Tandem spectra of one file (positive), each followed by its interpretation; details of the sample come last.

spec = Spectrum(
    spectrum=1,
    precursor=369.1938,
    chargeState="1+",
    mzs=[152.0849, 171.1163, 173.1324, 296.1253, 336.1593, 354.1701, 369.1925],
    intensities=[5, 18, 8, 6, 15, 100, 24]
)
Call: No confident match or formula. It comes off at 4.2 min.

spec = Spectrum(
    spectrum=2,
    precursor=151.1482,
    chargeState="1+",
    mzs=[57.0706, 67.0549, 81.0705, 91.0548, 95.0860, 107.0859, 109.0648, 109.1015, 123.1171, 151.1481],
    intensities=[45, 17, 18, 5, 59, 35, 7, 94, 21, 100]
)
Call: Composition C11H19+; not identified further. It comes off at 4.4 min.
Peak formulas, by exact mass: 151.1481: C11H19+ precursor; 123.1171: C9H15+ loss of C2H4; 109.1015: C8H13+ loss of C3H6; 107.0859: C8H11+ loss of C3H8; 95.0860: C7H11+ loss of C4H8; 81.0705: C6H9+ loss of C5H10; 67.0549: C5H7+ loss of C6H12; 57.0706: C4H9+ loss of C7H10

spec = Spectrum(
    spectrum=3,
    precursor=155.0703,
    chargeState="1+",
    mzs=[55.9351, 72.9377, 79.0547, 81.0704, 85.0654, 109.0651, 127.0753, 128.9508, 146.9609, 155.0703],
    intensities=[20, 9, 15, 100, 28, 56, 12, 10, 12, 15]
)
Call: Composition C8H11O3+; not identified further. It comes off at 4.3 min.
Peak formulas, by exact mass: 155.0703: C8H11O3+ precursor; 127.0753: C7H11O2+ loss of CO; 109.0651: C7H9O+ loss of CH2O2; 85.0654: C5H9O+ loss of C3H2O2; 81.0704: C6H9+ loss of C2H2O3; 79.0547: C6H7+ loss of C2H4O3

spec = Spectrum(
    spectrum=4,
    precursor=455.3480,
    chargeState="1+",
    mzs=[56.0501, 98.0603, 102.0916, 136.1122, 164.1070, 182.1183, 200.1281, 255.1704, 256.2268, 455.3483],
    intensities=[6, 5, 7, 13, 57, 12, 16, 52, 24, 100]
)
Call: Composition C25H47N2O5+; not identified further. It comes off at 4.2 min.
Peak formulas, by exact mass: 455.3483: C25H47N2O5+ precursor; 256.2268: C15H30NO2+; 255.1704: C13H23N2O3+; 200.1281: C10H18NO3+; 182.1183: C10H16NO2+; 164.1070: C10H14NO+; 136.1122: C9H14N+; 102.0916: C5H12NO+; 98.0603: C5H8NO+; 56.0501: C3H6N+

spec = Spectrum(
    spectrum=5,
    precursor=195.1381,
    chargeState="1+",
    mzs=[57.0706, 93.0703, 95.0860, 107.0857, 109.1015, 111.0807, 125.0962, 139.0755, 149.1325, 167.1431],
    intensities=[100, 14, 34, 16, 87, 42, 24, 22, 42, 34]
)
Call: Composition C12H19O2+; not identified further. It comes off at 4.4 min.
Peak formulas, by exact mass: 167.1431: C11H19O+ loss of CO; 149.1325: C11H17+ loss of CH2O2; 139.0755: C8H11O2+ loss of C4H8; 125.0962: C8H13O+ loss of C4H6O; 111.0807: C7H11O+ loss of C5H8O; 109.1015: C8H13+ loss of C4H6O2; 107.0857: C8H11+ loss of C4H8O2; 95.0860: C7H11+; 93.0703: C7H9+; 57.0706: C4H9+

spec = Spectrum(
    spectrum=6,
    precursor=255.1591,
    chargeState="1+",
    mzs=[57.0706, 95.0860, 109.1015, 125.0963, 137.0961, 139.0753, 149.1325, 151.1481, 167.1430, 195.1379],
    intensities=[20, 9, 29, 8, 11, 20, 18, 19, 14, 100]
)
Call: Composition C14H23O4+; not identified further. It comes off at 4.4 min.
Peak formulas, by exact mass: 195.1379: C12H19O2+ loss of C2H4O2; 167.1430: C11H19O+ loss of C3H4O3; 151.1481: C11H19+; 149.1325: C11H17+; 139.0753: C8H11O2+; 137.0961: C9H13O+; 125.0963: C8H13O+; 109.1015: C8H13+; 95.0860: C7H11+; 57.0706: C4H9+

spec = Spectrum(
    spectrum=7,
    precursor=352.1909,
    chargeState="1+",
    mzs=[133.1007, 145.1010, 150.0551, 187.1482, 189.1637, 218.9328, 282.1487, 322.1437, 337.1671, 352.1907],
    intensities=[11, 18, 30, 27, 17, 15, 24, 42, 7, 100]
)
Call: Composition C22H26NO3+; not identified further. It comes off at 4.2 min.
Peak formulas, by exact mass: 352.1907: C22H26NO3+ precursor; 337.1671: C21H23NO3+•; 322.1437: C20H20NO3+ loss of C2H6; 282.1487: C18H20NO2+ loss of C4H6O; 189.1637: C14H21+; 187.1482: C14H19+; 150.0551: C8H8NO2+; 145.1010: C11H13+; 133.1007: C10H13+

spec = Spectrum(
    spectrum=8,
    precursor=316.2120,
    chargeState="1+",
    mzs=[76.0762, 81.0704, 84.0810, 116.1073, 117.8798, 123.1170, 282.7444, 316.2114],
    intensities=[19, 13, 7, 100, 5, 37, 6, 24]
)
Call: C16H30NO5+; most likely C16H29NO5 as [M+H]+. No structure assigned. It comes off at 4.3 min.
Possible structures for C16H29NO5 [M+H]+ (probability): 0.07 CCCON1C(C)(C)CC(OC(=O)CCC(=O)O)CC1(C)C; 0.06 COCCN1C(C)(C)CC(OC(=O)CCC(=O)O)CC1(C)C (in silico); 0.87 other
Peak formulas, by exact mass: 316.2114: C16H30NO5+ precursor; 123.1170: C9H15+; 116.1073: C6H14NO+; 84.0810: C5H10N+; 81.0704: C6H9+; 76.0762: C3H10NO+

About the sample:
The study covers: Botrytis cinerea, Bacillus subtilis
Acquired on: Q Exactive HF
Study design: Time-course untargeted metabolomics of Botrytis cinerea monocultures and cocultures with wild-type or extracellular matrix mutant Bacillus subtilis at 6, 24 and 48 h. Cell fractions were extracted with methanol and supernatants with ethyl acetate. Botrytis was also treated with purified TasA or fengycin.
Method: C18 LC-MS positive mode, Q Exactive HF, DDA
Dataset: Botrytis-Bacillus - Interaction
Tags: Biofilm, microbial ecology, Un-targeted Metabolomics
